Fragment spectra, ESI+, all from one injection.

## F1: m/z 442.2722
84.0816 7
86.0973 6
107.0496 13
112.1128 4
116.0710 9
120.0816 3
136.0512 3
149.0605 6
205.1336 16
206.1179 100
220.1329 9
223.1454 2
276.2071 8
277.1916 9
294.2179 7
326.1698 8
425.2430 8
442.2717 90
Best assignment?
Likely formula C25H35N3O4 ([M+H]+, ion C25H36N3O4+). Likely class: Phenols. Estimated probability 0.94. tR 3.9 min.
Candidates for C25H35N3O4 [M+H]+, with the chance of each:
- NCCCCN(CCCNC(=O)CCc1ccc(O)cc1)C(=O)CCc1ccc(O)cc1 (in silico) (0.16)
- O=C(CCc1ccc(O)cc1)NCCCCNCCCNC(=O)CCc1ccc(O)cc1 (in silico) (0.06)
- something else (0.78)
Peaks:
- 442.2717 = C25H36N3O4+ precursor
- 425.2430 = C25H33N2O4+ (loss of NH3)
- 294.2179 = C16H28N3O2+ (loss of C9H8O2)
- 277.1916 = C16H25N2O2+ (loss of C9H11NO2)
- 276.2071 = C16H26N3O+ (loss of C9H10O3)
- 220.1329 = C13H18NO2+
- 206.1179 = C12H16NO2+
- 205.1336 = C12H17N2O+
- 149.0605 = C9H9O2+
- 116.0710 = C5H10NO2+
- 107.0496 = C7H7O+
- 86.0973 = C5H12N+
- 84.0816 = C5H10N+

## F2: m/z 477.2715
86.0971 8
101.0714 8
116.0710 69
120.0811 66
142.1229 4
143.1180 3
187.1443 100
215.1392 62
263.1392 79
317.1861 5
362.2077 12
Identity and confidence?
Likely formula C24H36N4O6 ([M+H]+, ion C24H37N4O6+). Likely class: Polypeptides. Estimated probability 0.99. tR 4.3 min.
Candidates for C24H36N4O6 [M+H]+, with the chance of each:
- CCC(C)C(NC(=O)C(N)C(C)O)C(=O)NC(Cc1ccccc1)C(=O)N1CCCC1C(=O)O (in silico) (0.19)
- CC(C)CC(NC(=O)C(N)C(C)O)C(=O)NC(Cc1ccccc1)C(=O)N1CCCC1C(=O)O (in silico) (0.03)
- something else (0.78)
Peaks:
- 362.2077 = C19H28N3O4+ (loss of C5H9NO2)
- 317.1861 = C18H25N2O3+ (loss of C6H12N2O3)
- 263.1392 = C14H19N2O3+
- 215.1392 = C10H19N2O3+
- 187.1443 = C9H19N2O2+
- 120.0811 = C8H10N+
- 116.0710 = C5H10NO2+
- 101.0714 = C4H9N2O+
- 86.0971 = C5H12N+

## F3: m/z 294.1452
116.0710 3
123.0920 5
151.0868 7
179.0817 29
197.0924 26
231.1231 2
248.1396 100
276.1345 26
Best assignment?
Level 4: C14H19N3O4 | [M+H]+. tR 4.5 min.
Peaks:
- 276.1345 = C14H18N3O3+ (loss of H2O)
- 248.1396 = C13H18N3O2+ (loss of CH2O2)
- 197.0924 = C9H13N2O3+ (loss of C5H7NO)
- 179.0817 = C9H11N2O2+ (loss of C5H9NO2)
- 151.0868 = C8H11N2O+ (loss of C6H9NO3)
- 123.0920 = C7H11N2+ (loss of C7H9NO4)

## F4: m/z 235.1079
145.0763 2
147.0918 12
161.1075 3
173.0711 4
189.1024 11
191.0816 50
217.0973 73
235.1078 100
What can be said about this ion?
Ion formula C12H15N2O3+; adduct and structure open. Likely class: Diazanaphthalenes. Estimated probability 1.00. tR 4.0 min.
Peaks:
- 235.1078 = C12H15N2O3+ precursor
- 217.0973 = C12H13N2O2+ (loss of H2O)
- 191.0816 = C10H11N2O2+ (loss of C2H4O)
- 189.1024 = C11H13N2O+ (loss of CH2O2)
- 173.0711 = C10H9N2O+ (loss of C2H6O2)
- 161.1075 = C10H13N2+ (loss of C2H2O3)
- 147.0918 = C9H11N2+ (loss of C3H4O3)

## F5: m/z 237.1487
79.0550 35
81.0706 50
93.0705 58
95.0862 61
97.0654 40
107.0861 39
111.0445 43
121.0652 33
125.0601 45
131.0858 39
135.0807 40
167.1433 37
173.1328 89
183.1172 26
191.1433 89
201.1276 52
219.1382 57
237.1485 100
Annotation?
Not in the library, but it fragments like Rupestonic acid (C=C(C(=O)O)C1CCC(C)C2CC(=O)C(C)=C2C1) offset by -12.0000 = -C. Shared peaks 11, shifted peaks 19. That gives C14H20O3 ([M+H]+). The link is tentative. tR 4.6 min.
Peaks:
- 237.1485 = C14H21O3+ precursor
- 219.1382 = C14H19O2+ (loss of H2O)
- 201.1276 = C14H17O+ (loss of 2 H2O)
- 191.1433 = C13H19O+ (loss of CH2O2)
- 183.1172 = C14H15+ (loss of 3 H2O)
- 173.1328 = C13H17+ (loss of CH2O2 + H2O)
- 135.0807 = C9H11O+ (loss of C5H10O2)
- 131.0858 = C10H11+ (loss of C4H10O3)
- 121.0652 = C8H9O+ (loss of C6H12O2)
- 111.0445 = C6H7O2+ (loss of C8H14O)
- 107.0861 = C8H11+ (loss of C6H10O3)
- 97.0654 = C6H9O+ (loss of C8H12O2)
- 95.0862 = C7H11+ (loss of C7H10O3)
- 93.0705 = C7H9+ (loss of C7H12O3)
- 81.0706 = C6H9+ (loss of C8H12O3)
- 79.0550 = C6H7+ (loss of C8H14O3)

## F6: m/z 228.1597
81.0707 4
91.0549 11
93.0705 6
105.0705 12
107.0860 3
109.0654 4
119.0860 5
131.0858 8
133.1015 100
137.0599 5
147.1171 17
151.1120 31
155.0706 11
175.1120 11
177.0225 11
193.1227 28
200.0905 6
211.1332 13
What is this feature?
Ion formula C12H22NO3+; adduct and structure open. Estimated probability 1.00. tR 3.5 min.
Peaks:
- 211.1332 = C12H19O3+ (loss of NH3)
- 193.1227 = C12H17O2+ (loss of H2O + NH3)
- 175.1120 = C12H15O+ (loss of 2 H2O + NH3)
- 155.0706 = C8H11O3+ (loss of C4H11N)
- 151.1120 = C10H15O+ (loss of C2H7NO2)
- 147.1171 = C11H15+ (loss of CH7NO3)
- 133.1015 = C10H13+ (loss of C2H9NO3)
- 131.0858 = C10H11+ (loss of C2H11NO3)
- 119.0860 = C9H11+ (loss of C3H11NO3)
- 105.0705 = C8H9+ (loss of C4H13NO3)
- 93.0705 = C7H9+ (loss of C5H13NO3)
- 91.0549 = C7H7+ (loss of C5H15NO3)
- 81.0707 = C6H9+ (loss of C6H13NO3)

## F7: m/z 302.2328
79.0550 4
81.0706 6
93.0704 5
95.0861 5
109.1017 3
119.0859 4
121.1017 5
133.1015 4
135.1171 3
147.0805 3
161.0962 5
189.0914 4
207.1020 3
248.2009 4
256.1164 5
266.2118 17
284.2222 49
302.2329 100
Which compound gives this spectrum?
Likely formula C16H31NO4 ([M+H]+, ion C16H32NO4+). Estimated probability 0.80. tR 4.3 min.
Candidates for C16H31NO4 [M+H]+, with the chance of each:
- CC1NC(CCCCCCCC(O)CC(=O)O)CCC1O (in silico) (0.18)
- something else (0.82)
Peaks:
- 302.2329 = C16H32NO4+ precursor
- 284.2222 = C16H30NO3+ (loss of H2O)
- 266.2118 = C16H28NO2+ (loss of 2 H2O)
- 248.2009 = C16H26NO+ (loss of 3 H2O)
- 161.0962 = C11H13O+ (loss of C5H19NO3)
- 147.0805 = C10H11O+ (loss of C6H21NO3)
- 135.1171 = C10H15+ (loss of C6H17NO4)
- 133.1015 = C10H13+ (loss of C6H19NO4)
- 121.1017 = C9H13+ (loss of C7H19NO4)
- 119.0859 = C9H11+ (loss of C7H21NO4)
- 109.1017 = C8H13+ (loss of C8H19NO4)
- 95.0861 = C7H11+
- 93.0704 = C7H9+
- 81.0706 = C6H9+
- 79.0550 = C6H7+

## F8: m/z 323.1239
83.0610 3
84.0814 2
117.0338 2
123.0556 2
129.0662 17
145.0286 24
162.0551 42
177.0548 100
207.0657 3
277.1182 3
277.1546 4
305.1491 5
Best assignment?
Likely formula C15H18N2O6 ([M+H]+, ion C15H19N2O6+). Likely class: Carboxylic acids and derivatives. Estimated probability 0.95. tR 3.2 min.
Peaks:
- 177.0548 = C10H9O3+ (loss of C5H10N2O3)
- 162.0551 = C9H8NO2+ (loss of C6H11NO4)
- 145.0286 = C9H5O2+ (loss of C6H14N2O4)
- 129.0662 = C5H9N2O2+ (loss of C10H10O4)

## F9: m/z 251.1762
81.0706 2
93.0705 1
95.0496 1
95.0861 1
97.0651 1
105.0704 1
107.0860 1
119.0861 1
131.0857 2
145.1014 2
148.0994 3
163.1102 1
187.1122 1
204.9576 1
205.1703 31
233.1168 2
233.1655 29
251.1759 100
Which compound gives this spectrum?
Ion formula C14H23N2O2+; adduct and structure open. Estimated probability 0.97. tR 4.4 min.
Peaks:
- 251.1759 = C14H23N2O2+ precursor
- 233.1655 = C14H21N2O+ (loss of H2O)
- 205.1703 = C13H21N2+ (loss of CH2O2)
- 145.1014 = C11H13+ (loss of C3H10N2O2)
- 131.0857 = C10H11+ (loss of C4H12N2O2)
- 95.0861 = C7H11+ (loss of C7H12N2O2)
- 81.0706 = C6H9+ (loss of C8H14N2O2)

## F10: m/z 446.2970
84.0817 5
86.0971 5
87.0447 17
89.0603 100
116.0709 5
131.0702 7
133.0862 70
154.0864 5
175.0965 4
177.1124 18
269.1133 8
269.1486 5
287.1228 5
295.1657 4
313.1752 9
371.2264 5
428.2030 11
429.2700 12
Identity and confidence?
Likely formula C19H40O10 ([M+NH4]+, ion C19H44NO10+). Likely class: Organooxygen compounds. Estimated probability 0.95. tR 3.9 min.
Candidates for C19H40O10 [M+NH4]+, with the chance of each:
- CC(O)COCCOCCOCCOCCOCCOCCOCCOCCO (0.27)
- CC(CO)OCCOCCOCCOCCOCCOCCOCCOCCO (in silico) (0.09)
- nonaethylene glycol monomethyl ether, COCCOCCOCCOCCOCCOCCOCCOCCOCCO (0.07)
- OCCCOCCOCCOCCOCCOCCOCCOCCOCCO (in silico) (0.04)
- something else (0.53)
Peaks:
- 429.2700 = C19H41O10+ (loss of NH3)
- 177.1124 = C8H17O4+
- 154.0864 = C8H12NO2+
- 133.0862 = C6H13O3+
- 131.0702 = C6H11O3+
- 89.0603 = C4H9O2+
- 87.0447 = C4H7O2+

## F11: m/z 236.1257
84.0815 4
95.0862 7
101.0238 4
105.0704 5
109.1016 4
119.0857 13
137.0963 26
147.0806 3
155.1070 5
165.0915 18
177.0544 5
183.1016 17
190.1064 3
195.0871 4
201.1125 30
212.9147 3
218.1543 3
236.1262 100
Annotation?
Ion formula C11H19NNaO3+; adduct and structure open. This ion alone may not settle the call. Estimated probability 0.91. tR 3.8 min.
Peaks:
- 236.1262 = C11H19NNaO3+ precursor
- 183.1016 = C10H15O3+ (loss of CH4NNa)
- 165.0915 = C10H13O2+ (loss of CH6NNaO)
- 155.1070 = C9H15O2+ (loss of C2H4NNaO)
- 147.0806 = C10H11O+ (loss of CH8NNaO2)
- 137.0963 = C9H13O+ (loss of C2H6NNaO2)
- 119.0857 = C9H11+ (loss of C2H8NNaO3)
- 109.1016 = C8H13+ (loss of C3H6NNaO3)
- 105.0704 = C8H9+ (loss of C3H10NNaO3)
- 101.0238 = C4H5O3+ (loss of C7H14NNa)
- 95.0862 = C7H11+ (loss of C4H8NNaO3)
- 84.0815 = C5H10N+ (loss of C6H9NaO3)

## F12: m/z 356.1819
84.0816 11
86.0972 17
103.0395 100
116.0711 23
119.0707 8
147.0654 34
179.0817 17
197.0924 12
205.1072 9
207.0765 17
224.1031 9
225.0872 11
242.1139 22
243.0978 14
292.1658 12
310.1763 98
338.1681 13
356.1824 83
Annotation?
Ion formula probably C16H26N3O6+. Estimated probability 0.78. tR 4.1 min.
Peaks:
- 356.1824 = C16H26N3O6+ precursor
- 310.1763 = C15H24N3O4+ (loss of CH2O2)
- 292.1658 = C15H22N3O3+ (loss of CH2O2 + H2O)
- 243.0978 = C10H15N2O5+ (loss of C6H11NO)
- 242.1139 = C10H16N3O4+ (loss of C6H10O2)
- 225.0872 = C10H13N2O4+ (loss of C6H13NO2)
- 224.1031 = C10H14N3O3+ (loss of C6H12O3)
- 207.0765 = C10H11N2O3+ (loss of C6H15NO3)
- 205.1072 = C9H17O5+ (loss of C7H9N3O)
- 197.0924 = C9H13N2O3+ (loss of C7H13NO3)
- 179.0817 = C9H11N2O2+ (loss of C7H15NO4)
- 147.0654 = C6H11O4+
- 119.0707 = C5H11O3+
- 116.0711 = C5H10NO2+
- 103.0395 = C4H7O3+
- 86.0972 = C5H12N+
- 84.0816 = C5H10N+

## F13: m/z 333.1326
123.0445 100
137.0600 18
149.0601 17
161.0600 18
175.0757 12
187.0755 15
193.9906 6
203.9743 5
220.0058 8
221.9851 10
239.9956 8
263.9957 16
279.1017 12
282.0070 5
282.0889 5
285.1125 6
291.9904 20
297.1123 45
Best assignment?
Likely formula C18H20O6 ([M+H]+, ion C18H21O6+). Estimated probability 0.94. tR 3.4 min.
Peaks:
- 297.1123 = C18H17O4+ (loss of 2 H2O)
- 285.1125 = C17H17O4+ (loss of CH4O2)
- 279.1017 = C18H15O3+ (loss of 3 H2O)
- 187.0755 = C12H11O2+ (loss of C6H10O4)
- 175.0757 = C11H11O2+ (loss of C7H10O4)
- 161.0600 = C10H9O2+ (loss of C8H12O4)
- 149.0601 = C9H9O2+ (loss of C9H12O4)
- 137.0600 = C8H9O2+ (loss of C10H12O4)
- 123.0445 = C7H7O2+

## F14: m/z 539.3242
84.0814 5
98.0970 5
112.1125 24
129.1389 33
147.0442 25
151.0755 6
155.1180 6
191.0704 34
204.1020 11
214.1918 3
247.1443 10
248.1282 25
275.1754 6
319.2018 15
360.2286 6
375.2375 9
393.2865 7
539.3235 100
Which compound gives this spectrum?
Likely formula C30H42N4O5 ([M+H]+, ion C30H43N4O5+). Estimated probability 0.97. tR 3.7 min.
Candidates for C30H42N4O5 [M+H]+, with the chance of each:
- COc1ccc(C=CC(=O)N2CCCCNCCCNC(c3ccc(O)cc3)CC(=O)NCCC2)cc1OC (in silico) (0.13)
- something else (0.87)
Peaks:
- 539.3235 = C30H43N4O5+ precursor
- 393.2865 = C21H37N4O3+ (loss of C9H6O2)
- 360.2286 = C20H30N3O3+ (loss of C10H13NO2)
- 319.2018 = C18H27N2O3+
- 275.1754 = C16H23N2O2+
- 248.1282 = C14H18NO3+
- 247.1443 = C14H19N2O2+
- 214.1918 = C11H24N3O+
- 204.1020 = C12H14NO2+
- 191.0704 = C11H11O3+
- 155.1180 = C8H15N2O+
- 151.0755 = C9H11O2+
- 147.0442 = C9H7O2+
- 129.1389 = C7H17N2+
- 112.1125 = C7H14N+
- 98.0970 = C6H12N+
- 84.0814 = C5H10N+

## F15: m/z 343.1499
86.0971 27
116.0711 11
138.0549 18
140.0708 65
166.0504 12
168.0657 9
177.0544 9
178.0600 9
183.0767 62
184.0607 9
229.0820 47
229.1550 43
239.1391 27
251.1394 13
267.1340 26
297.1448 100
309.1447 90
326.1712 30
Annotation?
Ion formula probably C15H23N2O7+. This ion alone may not settle the call. Estimated probability 0.71. tR 3.3 min.
Peaks:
- 297.1448 = C14H21N2O5+ (loss of CH2O2)
- 267.1340 = C13H19N2O4+ (loss of C2H4O3)
- 251.1394 = C13H19N2O3+ (loss of C2H4O4)
- 239.1391 = C12H19N2O3+ (loss of C3H4O4)
- 229.1550 = C11H21N2O3+ (loss of C4H2O4)
- 229.0820 = C9H13N2O5+ (loss of C6H10O2)
- 184.0607 = C8H10NO4+ (loss of C7H13NO3)
- 183.0767 = C8H11N2O3+ (loss of C7H12O4)
- 177.0544 = C10H9O3+ (loss of C5H14N2O4)
- 168.0657 = C8H10NO3+ (loss of C7H13NO4)
- 166.0504 = C8H8NO3+ (loss of C7H15NO4)
- 140.0708 = C7H10NO2+
- 138.0549 = C7H8NO2+
- 116.0711 = C5H10NO2+
- 86.0971 = C5H12N+

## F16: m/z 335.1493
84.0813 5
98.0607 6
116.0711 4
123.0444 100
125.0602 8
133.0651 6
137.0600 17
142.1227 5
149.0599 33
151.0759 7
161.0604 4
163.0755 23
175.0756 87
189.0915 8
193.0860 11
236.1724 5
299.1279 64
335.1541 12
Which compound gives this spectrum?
Likely formula C18H22O6 ([M+H]+, ion C18H23O6+). Estimated probability 0.93. tR 3.6 min.
Peaks:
- 299.1279 = C18H19O4+ (loss of 2 H2O)
- 193.0860 = C11H13O3+ (loss of C7H10O3)
- 189.0915 = C12H13O2+ (loss of C6H10O4)
- 175.0756 = C11H11O2+ (loss of C7H12O4)
- 163.0755 = C10H11O2+ (loss of C8H12O4)
- 161.0604 = C10H9O2+ (loss of C8H14O4)
- 151.0759 = C9H11O2+ (loss of C9H12O4)
- 149.0599 = C9H9O2+ (loss of C9H14O4)
- 137.0600 = C8H9O2+ (loss of C10H14O4)
- 133.0651 = C9H9O+
- 125.0602 = C7H9O2+
- 123.0444 = C7H7O2+

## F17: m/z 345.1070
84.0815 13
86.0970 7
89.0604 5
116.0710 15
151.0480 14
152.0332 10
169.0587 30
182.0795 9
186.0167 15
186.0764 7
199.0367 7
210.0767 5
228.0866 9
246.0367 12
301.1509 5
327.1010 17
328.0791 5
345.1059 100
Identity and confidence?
Likely formula C15H18N2O6 ([M+Na]+, ion C15H18N2NaO6+). Likely class: Carboxylic acids and derivatives. Estimated probability 0.98. tR 3.2 min.
Candidates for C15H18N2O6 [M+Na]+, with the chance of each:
- COc1cc(C=CC(=O)NC(CCC(N)=O)C(=O)O)ccc1O (in silico) (0.15)
- something else (0.85)
Peaks:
- 345.1059 = C15H18N2NaO6+ precursor
- 328.0791 = C15H15NNaO6+ (loss of NH3)
- 246.0367 = C10H9NNaO5+ (loss of C5H9NO)
- 228.0866 = C10H14NO5+ (loss of C5H4NNaO)
- 210.0767 = C10H12NO4+ (loss of C5H6NNaO2)
- 199.0367 = C10H8NaO3+ (loss of C5H10N2O3)
- 186.0764 = C8H12NO4+ (loss of C7H6NNaO2)
- 186.0167 = C8H5NNaO3+ (loss of C7H13NO3)
- 182.0795 = C7H13NNaO3+ (loss of C8H5NO3)
- 169.0587 = C5H10N2NaO3+ (loss of C10H8O3)
- 152.0332 = C5H7NNaO3+ (loss of C10H11NO3)
- 151.0480 = C5H8N2NaO2+ (loss of C10H10O4)
- 116.0710 = C5H10NO2+
- 89.0604 = C4H9O2+
- 86.0970 = C5H12N+
- 84.0815 = C5H10N+

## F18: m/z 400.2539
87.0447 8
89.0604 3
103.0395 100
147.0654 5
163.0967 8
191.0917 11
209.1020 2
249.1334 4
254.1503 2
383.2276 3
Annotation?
Likely formula C17H34O9 ([M+NH4]+, ion C17H38NO9+). Estimated probability 0.97. tR 4.4 min.
Peaks:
- 191.0917 = C8H15O5+
- 163.0967 = C7H15O4+
- 147.0654 = C6H11O4+
- 103.0395 = C4H7O3+
- 87.0447 = C4H7O2+

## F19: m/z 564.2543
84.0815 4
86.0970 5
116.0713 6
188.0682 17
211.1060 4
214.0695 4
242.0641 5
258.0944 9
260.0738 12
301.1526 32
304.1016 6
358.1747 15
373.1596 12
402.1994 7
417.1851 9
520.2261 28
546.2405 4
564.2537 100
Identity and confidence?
Likely formula C25H39N3O10 ([M+Na]+, ion C25H39N3NaO10+). Likely class: Carboxylic acids and derivatives. This ion alone may not settle the call. Estimated probability 0.91. tR 3.9 min.
Peaks:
- 564.2537 = C25H39N3NaO10+ precursor
- 520.2261 = C23H35N3NaO9+ (loss of C2H4O)
- 417.1851 = C16H30N2NaO9+ (loss of C9H9NO)
- 402.1994 = C19H29N3NaO5+ (loss of C6H10O5)
- 358.1747 = C17H25N3NaO4+
- 304.1016 = C10H19NNaO8+
- 301.1526 = C15H22N2NaO3+
- 242.0641 = C8H13NNaO6+
- 214.0695 = C7H13NNaO5+
- 211.1060 = C8H16N2NaO3+
- 188.0682 = C9H11NNaO2+
- 116.0713 = C5H10NO2+
- 86.0970 = C5H12N+
- 84.0815 = C5H10N+

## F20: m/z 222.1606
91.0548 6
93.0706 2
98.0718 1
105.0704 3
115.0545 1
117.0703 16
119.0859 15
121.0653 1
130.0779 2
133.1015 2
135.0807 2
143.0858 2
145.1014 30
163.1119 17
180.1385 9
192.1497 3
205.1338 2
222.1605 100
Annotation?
Likely formula C12H19N3O ([M+H]+, ion C12H20N3O+). Estimated probability 0.84. tR 3.3 min.
Peaks:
- 222.1605 = C12H20N3O+ precursor
- 205.1338 = C12H17N2O+ (loss of NH3)
- 192.1497 = C11H18N3+ (loss of CH2O)
- 180.1385 = C11H18NO+ (loss of CH2N2)
- 163.1119 = C11H15O+ (loss of CH5N3)
- 145.1014 = C11H13+ (loss of CH7N3O)
- 143.0858 = C11H11+ (loss of CH9N3O)
- 135.0807 = C9H11O+ (loss of C3H9N3)
- 133.1015 = C10H13+ (loss of C2H7N3O)
- 121.0653 = C8H9O+ (loss of C4H11N3)
- 119.0859 = C9H11+ (loss of C3H9N3O)
- 117.0703 = C9H9+ (loss of C3H11N3O)
- 105.0704 = C8H9+ (loss of C4H11N3O)
- 93.0706 = C7H9+ (loss of C5H11N3O)
- 91.0548 = C7H7+ (loss of C5H13N3O)

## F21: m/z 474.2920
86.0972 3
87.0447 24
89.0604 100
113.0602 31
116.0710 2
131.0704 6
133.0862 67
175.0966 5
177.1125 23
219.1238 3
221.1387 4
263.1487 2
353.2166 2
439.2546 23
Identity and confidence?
Likely formula C20H40O11 ([M+NH4]+, ion C20H44NO11+). Estimated probability 0.90. tR 4.1 min.
Candidates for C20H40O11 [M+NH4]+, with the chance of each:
- O=C(O)CCCOCCOCCOCCOCCOCCOCCOCCOCCO (in silico) (0.07)
- COC(=O)CCOCCOCCOCCOCCOCCOCCOCCOCCO (0.06)
- something else (0.87)
Peaks:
- 439.2546 = C20H39O10+ (loss of H2O + NH3)
- 177.1125 = C8H17O4+
- 175.0966 = C8H15O4+
- 133.0862 = C6H13O3+
- 131.0704 = C6H11O3+
- 113.0602 = C6H9O2+
- 89.0604 = C4H9O2+
- 87.0447 = C4H7O2+

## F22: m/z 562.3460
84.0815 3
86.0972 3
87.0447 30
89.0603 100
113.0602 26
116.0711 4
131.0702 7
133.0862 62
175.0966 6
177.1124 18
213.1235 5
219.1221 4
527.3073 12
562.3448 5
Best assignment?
Level 3: related to the [M+NH4]+ ion of undecaethylene glycol, OCCOCCOCCOCCOCCOCCOCCOCCOCCOCCOCCO, with +C2H2O (+42.0106 Da). 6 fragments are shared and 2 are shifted. Ion C24H52NO13+, neutral C24H48O13. The formula is firmer than the structure. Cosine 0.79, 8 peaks. tR 4.4 min.
Peaks:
- 562.3448 = C24H52NO13+ precursor
- 219.1221 = C10H19O5+
- 177.1124 = C8H17O4+
- 175.0966 = C8H15O4+
- 133.0862 = C6H13O3+
- 131.0702 = C6H11O3+
- 89.0603 = C4H9O2+
- 87.0447 = C4H7O2+

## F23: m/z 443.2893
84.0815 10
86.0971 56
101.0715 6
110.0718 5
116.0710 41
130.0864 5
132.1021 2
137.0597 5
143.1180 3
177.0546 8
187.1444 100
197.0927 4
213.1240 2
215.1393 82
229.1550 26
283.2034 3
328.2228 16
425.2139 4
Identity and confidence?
Likely formula C21H38N4O6 ([M+H]+, ion C21H39N4O6+). Estimated probability 0.96. tR 4.0 min.
Candidates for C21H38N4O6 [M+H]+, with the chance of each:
- CCC(C)C(NC(=O)C(N)C(C)O)C(=O)NC(C(=O)N1CCCC1C(=O)O)C(C)CC (in silico) (0.07)
- CCC(C)C(NC(=O)C(N)C(C)O)C(=O)NC(CC(C)C)C(=O)N1CCCC1C(=O)O (in silico) (0.04)
- something else (0.89)
Peaks:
- 328.2228 = C16H30N3O4+ (loss of C5H9NO2)
- 229.1550 = C11H21N2O3+
- 215.1393 = C10H19N2O3+
- 187.1444 = C9H19N2O2+
- 177.0546 = C10H9O3+
- 137.0597 = C8H9O2+
- 130.0864 = C6H12NO2+
- 116.0710 = C5H10NO2+
- 110.0718 = C5H8N3+
- 101.0715 = C4H9N2O+
- 86.0971 = C5H12N+
- 84.0815 = C5H10N+

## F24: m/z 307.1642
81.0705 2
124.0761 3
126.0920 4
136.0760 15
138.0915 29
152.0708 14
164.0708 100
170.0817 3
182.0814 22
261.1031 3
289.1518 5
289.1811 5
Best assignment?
Ion formula C16H23N2O4+; adduct and structure open. Estimated probability 0.99. tR 4.3 min.
Peaks:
- 182.0814 = C9H12NO3+ (loss of C7H11NO)
- 164.0708 = C9H10NO2+ (loss of C7H13NO2)
- 152.0708 = C8H10NO2+ (loss of C8H13NO2)
- 138.0915 = C8H12NO+ (loss of C8H11NO3)
- 136.0760 = C8H10NO+ (loss of C8H13NO3)

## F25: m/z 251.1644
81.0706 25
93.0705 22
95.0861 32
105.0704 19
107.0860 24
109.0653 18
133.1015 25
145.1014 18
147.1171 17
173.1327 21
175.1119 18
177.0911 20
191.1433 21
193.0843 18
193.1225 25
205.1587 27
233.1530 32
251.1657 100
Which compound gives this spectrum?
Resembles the [M+H-2H2O]+ spectrum of Dihydroartemisinin (CC1CCC2C(C)C(O)OC3OC4(C)CCC1C32OO4, m/z 249.1485); the precursor differs by +H2. (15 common, 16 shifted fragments) That gives C15H23O3+. Treat the relationship as a lead only. tR 3.8 min.
Peaks:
- 251.1657 = C15H23O3+ precursor
- 233.1530 = C15H21O2+ (loss of H2O)
- 205.1587 = C14H21O+ (loss of CH2O2)
- 193.1225 = C12H17O2+ (loss of C3H6O)
- 191.1433 = C13H19O+ (loss of C2H4O2)
- 175.1119 = C12H15O+ (loss of C3H8O2)
- 173.1327 = C13H17+ (loss of C2H6O3)
- 147.1171 = C11H15+ (loss of C4H8O3)
- 145.1014 = C11H13+ (loss of C4H10O3)
- 133.1015 = C10H13+ (loss of C5H10O3)
- 109.0653 = C7H9O+ (loss of C8H14O2)
- 107.0860 = C8H11+ (loss of C7H12O3)
- 105.0704 = C8H9+ (loss of C7H14O3)
- 95.0861 = C7H11+ (loss of C8H12O3)
- 93.0705 = C7H9+ (loss of C8H14O3)
- 81.0706 = C6H9+ (loss of C9H14O3)

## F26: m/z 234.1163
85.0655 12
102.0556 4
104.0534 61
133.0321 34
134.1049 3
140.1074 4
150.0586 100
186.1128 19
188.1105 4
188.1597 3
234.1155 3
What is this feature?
Likely formula C10H19NO3S ([M+H]+, ion C10H20NO3S+). Likely class: Carboxylic acids and derivatives. Estimated probability 1.00. tR 4.5 min.
Peaks:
- 234.1155 = C10H20NO3S+ precursor
- 188.1105 = C9H18NOS+ (loss of CH2O2)
- 186.1128 = C9H16NO3+ (loss of CH4S)
- 150.0586 = C5H12NO2S+ (loss of C5H8O)
- 133.0321 = C5H9O2S+ (loss of C5H11NO)
- 104.0534 = C4H10NS+ (loss of C6H10O3)
- 102.0556 = C4H8NO2+ (loss of C6H12OS)
- 85.0655 = C5H9O+ (loss of C5H11NO2S)

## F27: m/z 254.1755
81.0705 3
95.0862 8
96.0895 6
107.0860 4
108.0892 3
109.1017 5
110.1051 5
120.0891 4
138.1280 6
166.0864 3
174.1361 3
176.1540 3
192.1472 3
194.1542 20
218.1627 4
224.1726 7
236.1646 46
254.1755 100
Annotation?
Ion formula C14H24NO3+; adduct and structure open. Estimated probability 0.97. tR 3.5 min.
Candidates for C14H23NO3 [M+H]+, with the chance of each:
- Myxofacycline B, CCCCCCCc1cc(CCCC(=O)O)no1 (0.11)
- something else (0.89)
Peaks:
- 254.1755 = C14H24NO3+ precursor
- 236.1646 = C14H22NO2+ (loss of H2O)
- 194.1542 = C12H20NO+ (loss of C2H4O2)
- 166.0864 = C9H12NO2+ (loss of C5H12O)
- 138.1280 = C9H16N+ (loss of C5H8O3)
- 109.1017 = C8H13+ (loss of C6H11NO3)
- 107.0860 = C8H11+ (loss of C6H13NO3)
- 95.0862 = C7H11+ (loss of C7H13NO3)
- 81.0705 = C6H9+ (loss of C8H15NO3)

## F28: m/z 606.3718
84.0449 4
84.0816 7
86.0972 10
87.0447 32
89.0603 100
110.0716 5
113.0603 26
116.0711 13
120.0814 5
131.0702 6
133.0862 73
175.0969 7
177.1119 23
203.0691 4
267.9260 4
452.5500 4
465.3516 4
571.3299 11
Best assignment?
Likely formula C26H52O14 ([M+NH4]+, ion C26H56NO14+). Estimated probability 0.95. tR 4.5 min.
Candidates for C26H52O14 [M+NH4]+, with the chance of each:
- COC(=O)CCOCCOCCOCCOCCOCCOCCOCCOCCOCCOCCOCCO (0.27)
- OCCOCCOCCOCCOCCOCCOC=COCCOCCOCCOCCOCCOCCO (in silico) (0.04)
- CC(=O)OCCOCCOCCOCCOCCOCCOCCOCCOCCOCCOCCOCCO (in silico) (0.03)
- something else (0.66)
Peaks:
- 177.1119 = C8H17O4+
- 175.0969 = C8H15O4+
- 133.0862 = C6H13O3+
- 131.0702 = C6H11O3+
- 113.0603 = C6H9O2+
- 89.0603 = C4H9O2+
- 87.0447 = C4H7O2+

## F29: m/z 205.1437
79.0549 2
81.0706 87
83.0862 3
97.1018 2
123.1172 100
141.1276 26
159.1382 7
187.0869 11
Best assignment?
Likely formula C10H20O4 ([M+H]+, ion C10H21O4+). Estimated probability 0.95. tR 4.2 min.
Candidates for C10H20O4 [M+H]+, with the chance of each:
- 2,10-dihydroxydecanoic acid, O=C(O)C(O)CCCCCCCCO (0.15)
- something else (0.85)
Peaks:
- 159.1382 = C9H19O2+ (loss of CH2O2)
- 141.1276 = C9H17O+ (loss of CH2O2 + H2O)
- 123.1172 = C9H15+ (loss of CH6O4)
- 81.0706 = C6H9+ (loss of C4H12O4)

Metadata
Organism: Mus musculus
Instrument: Q Exactive
Study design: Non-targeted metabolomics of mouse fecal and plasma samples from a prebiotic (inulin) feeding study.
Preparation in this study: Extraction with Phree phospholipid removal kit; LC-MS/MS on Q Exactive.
Extract: Phree phospholipid removal kit
Treatment: inulin prebiotic
Material: feces
Project: Plasma and Fecal Samples
Keywords: metabolomics, plasma
